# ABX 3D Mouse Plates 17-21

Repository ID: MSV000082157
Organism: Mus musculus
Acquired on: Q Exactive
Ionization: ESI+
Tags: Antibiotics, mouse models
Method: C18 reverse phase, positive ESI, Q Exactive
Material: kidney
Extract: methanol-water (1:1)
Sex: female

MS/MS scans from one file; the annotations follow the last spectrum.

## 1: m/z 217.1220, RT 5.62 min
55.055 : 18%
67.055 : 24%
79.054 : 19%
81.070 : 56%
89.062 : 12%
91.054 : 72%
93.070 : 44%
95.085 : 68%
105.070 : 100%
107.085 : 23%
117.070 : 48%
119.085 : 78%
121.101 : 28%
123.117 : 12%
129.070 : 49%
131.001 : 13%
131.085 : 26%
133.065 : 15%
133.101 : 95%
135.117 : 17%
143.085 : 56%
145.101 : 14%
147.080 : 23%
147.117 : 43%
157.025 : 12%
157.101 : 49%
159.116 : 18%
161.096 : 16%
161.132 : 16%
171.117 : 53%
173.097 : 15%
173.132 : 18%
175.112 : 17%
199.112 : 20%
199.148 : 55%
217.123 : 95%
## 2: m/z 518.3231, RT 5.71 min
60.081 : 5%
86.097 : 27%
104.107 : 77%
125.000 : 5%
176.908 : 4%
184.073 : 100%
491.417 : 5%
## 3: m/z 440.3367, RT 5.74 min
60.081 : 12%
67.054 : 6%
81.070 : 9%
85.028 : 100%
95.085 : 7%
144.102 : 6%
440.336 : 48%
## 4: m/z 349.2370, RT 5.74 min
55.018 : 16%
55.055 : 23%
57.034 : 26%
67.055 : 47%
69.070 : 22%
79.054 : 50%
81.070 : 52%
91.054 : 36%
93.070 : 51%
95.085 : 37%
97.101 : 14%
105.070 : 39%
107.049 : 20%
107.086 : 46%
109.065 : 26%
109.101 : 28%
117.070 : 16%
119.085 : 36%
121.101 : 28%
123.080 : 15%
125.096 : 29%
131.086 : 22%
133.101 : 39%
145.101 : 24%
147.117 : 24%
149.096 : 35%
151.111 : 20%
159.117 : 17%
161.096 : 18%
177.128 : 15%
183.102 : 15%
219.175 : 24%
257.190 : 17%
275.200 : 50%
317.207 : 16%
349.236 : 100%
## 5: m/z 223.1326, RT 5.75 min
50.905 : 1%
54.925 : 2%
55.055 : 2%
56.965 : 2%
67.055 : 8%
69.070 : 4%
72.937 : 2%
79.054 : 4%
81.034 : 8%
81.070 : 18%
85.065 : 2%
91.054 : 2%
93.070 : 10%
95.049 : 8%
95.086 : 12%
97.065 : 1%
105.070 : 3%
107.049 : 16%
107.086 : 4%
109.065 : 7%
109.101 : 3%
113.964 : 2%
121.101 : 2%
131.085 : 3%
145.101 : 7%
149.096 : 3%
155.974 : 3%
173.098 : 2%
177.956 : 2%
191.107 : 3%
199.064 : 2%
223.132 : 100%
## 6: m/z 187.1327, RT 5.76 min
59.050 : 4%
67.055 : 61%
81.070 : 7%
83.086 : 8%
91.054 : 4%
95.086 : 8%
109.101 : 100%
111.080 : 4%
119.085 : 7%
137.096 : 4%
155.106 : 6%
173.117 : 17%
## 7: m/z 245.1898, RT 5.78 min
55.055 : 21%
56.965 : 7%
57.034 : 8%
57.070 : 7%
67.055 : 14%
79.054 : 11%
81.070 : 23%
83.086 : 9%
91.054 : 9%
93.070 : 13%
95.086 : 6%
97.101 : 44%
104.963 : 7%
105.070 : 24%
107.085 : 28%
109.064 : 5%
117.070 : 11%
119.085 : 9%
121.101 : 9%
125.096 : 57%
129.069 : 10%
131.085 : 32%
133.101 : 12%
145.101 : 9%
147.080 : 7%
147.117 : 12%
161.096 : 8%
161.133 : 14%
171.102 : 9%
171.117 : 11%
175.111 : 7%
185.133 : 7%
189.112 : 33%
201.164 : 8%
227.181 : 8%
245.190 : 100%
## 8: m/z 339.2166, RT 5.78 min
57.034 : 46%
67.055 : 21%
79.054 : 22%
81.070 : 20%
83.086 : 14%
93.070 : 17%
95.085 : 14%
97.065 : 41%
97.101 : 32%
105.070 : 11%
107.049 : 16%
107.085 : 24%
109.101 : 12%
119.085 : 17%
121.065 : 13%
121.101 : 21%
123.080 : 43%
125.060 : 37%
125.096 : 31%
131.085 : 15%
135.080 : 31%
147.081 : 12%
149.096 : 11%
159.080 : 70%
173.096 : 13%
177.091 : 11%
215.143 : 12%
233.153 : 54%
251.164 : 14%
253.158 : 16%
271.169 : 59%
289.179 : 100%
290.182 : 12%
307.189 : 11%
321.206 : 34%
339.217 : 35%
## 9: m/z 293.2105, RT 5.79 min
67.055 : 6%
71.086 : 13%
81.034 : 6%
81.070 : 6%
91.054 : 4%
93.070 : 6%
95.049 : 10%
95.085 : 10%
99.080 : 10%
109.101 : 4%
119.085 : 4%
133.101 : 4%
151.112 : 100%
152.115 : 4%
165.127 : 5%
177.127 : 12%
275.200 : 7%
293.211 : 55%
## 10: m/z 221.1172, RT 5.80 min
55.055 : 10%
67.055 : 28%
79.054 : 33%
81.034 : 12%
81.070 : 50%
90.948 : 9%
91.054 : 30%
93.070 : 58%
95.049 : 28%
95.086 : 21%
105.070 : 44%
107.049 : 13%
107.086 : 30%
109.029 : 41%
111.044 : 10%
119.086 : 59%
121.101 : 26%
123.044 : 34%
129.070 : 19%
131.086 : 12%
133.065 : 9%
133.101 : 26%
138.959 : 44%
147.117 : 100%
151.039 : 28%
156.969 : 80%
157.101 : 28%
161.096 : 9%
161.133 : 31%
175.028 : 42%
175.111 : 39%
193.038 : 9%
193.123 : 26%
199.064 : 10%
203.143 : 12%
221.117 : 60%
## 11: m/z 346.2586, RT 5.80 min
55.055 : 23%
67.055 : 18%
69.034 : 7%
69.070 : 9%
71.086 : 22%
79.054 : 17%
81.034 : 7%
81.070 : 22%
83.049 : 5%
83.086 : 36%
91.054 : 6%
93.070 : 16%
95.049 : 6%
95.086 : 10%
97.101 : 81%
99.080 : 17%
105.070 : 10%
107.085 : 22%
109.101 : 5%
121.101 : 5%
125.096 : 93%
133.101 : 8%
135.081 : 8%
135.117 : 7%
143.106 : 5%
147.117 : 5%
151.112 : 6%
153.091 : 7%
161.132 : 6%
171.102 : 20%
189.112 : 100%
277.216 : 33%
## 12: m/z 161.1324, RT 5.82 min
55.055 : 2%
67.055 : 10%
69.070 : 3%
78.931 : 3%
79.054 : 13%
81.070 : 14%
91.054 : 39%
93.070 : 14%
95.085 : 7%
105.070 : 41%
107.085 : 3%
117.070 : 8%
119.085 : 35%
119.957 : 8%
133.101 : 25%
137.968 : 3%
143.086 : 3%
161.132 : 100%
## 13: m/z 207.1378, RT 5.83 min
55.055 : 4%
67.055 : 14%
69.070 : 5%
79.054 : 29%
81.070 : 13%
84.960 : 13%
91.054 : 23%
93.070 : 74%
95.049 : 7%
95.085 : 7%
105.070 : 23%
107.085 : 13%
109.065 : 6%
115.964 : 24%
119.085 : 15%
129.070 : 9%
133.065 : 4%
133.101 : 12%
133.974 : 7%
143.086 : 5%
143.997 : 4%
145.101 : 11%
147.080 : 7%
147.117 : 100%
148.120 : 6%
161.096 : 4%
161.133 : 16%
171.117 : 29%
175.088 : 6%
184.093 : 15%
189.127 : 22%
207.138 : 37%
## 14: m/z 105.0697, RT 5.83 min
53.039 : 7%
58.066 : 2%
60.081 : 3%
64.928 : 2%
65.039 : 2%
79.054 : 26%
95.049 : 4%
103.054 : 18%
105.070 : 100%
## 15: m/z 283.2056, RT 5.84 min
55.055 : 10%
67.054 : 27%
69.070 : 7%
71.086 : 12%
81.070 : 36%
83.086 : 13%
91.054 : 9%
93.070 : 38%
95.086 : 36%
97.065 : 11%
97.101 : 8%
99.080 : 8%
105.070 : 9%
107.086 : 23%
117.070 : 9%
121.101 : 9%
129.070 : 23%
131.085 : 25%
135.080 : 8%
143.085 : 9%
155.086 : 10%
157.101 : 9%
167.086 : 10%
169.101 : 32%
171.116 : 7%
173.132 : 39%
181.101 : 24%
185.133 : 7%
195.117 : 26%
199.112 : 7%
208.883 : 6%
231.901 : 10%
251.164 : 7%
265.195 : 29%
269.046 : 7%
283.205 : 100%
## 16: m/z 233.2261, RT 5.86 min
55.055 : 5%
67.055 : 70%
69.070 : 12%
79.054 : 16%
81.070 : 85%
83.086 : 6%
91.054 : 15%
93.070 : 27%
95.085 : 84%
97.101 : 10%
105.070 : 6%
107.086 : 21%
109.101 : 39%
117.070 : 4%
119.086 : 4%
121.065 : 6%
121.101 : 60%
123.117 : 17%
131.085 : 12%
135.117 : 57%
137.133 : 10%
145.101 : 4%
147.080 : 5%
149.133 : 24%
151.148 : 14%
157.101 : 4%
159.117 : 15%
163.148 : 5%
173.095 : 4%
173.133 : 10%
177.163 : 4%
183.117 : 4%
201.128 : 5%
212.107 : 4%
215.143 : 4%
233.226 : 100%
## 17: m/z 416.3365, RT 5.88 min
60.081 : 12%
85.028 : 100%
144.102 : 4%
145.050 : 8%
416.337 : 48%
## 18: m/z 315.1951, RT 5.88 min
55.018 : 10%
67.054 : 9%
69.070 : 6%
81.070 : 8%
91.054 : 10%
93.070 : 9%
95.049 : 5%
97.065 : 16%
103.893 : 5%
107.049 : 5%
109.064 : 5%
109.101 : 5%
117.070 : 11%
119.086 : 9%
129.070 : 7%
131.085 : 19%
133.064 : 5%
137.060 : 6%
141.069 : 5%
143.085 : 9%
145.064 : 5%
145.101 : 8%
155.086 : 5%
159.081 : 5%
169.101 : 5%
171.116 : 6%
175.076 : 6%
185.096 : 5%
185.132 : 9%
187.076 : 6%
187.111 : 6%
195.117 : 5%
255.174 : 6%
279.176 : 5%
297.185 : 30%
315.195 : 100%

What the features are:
1 (217.1220): Fragment formulas: 133.101 C10H13+, 105.070 C8H9+. Composition C14H17O2+; not identified further. Confidence 1.00.
2 (518.3231): LPC 18:3, C26H48NO7P, [M+H]+; lysophosphatidylcholine by its class-specific fragments. The chain is known only by its carbons and double bonds.
3 (440.3367): [M+H]+ of CAR 18:2;O, C25H45NO5 (rule-based lipid annotation). Only the carbons, unsaturation and extra oxygens of the chain are known.
4 (349.2370): Composition C21H33O4+; not identified further. Confidence 1.00.
5 (223.1326): Composition C13H19O3+; not identified further.
6 (187.1327): C10H19O3+; most likely C10H18O3 as [M+H]+. No structure assigned.
Chance of each structure for C10H18O3 [M+H]+: Methyl 9-oxononanoate, COC(=O)CCCCCCCC=O (0.18) | something else (0.82)
7 (245.1898): Composition C17H25O+; not identified further.
8 (339.2166): Composition C19H31O5+; not identified further. Confidence 1.00.
9 (293.2105): Composition C18H29O3+; not identified further.
Chance of each structure for C18H28O3 [M+H]+: CCCCCc1ccc(C=CCCCCCCC(=O)O)o1 (in silico) (0.12) | something else (0.88)
10 (221.1172): Composition C13H17O3+; not identified further. Confidence 1.00.
Chance of each structure for C13H18O4 [M+H-H2O]+: 8-(5-formylfuran-2-yl)octanoic acid, O=Cc1ccc(CCCCCCCC(=O)O)o1 (0.15) | Sporothriolide, C=C1C(=O)OC2C(CCCCCC)OC(=O)C12 (0.08) | something else (0.77)
11 (346.2586): Composition C18H36NO5+; not identified further. Confidence 0.91.
12 (161.1324): Fragment formulas: 133.101 C10H13+, 119.085 C9H11+, 105.070 C8H9+, 91.054 C7H7+. Composition C12H17+; not identified further. Confidence 0.99.
13 (207.1378): Composition C13H19O2+; not identified further.
14 (105.0697): Composition C8H9+; not identified further.
15 (283.2056): Composition C20H27O+; not identified further. Confidence 0.99.
16 (233.2261): Composition C17H29+; not identified further.
17 (416.3365): Assigned ions: 145.050 C6H9O4+, 144.102 C7H14NO2+, 85.028 C4H5O2+, 60.081 C3H10N+. Lipid: CAR 16:0;O (C23H45NO5, [M+H]+).
18 (315.1951): Composition C20H27O3+; not identified further.
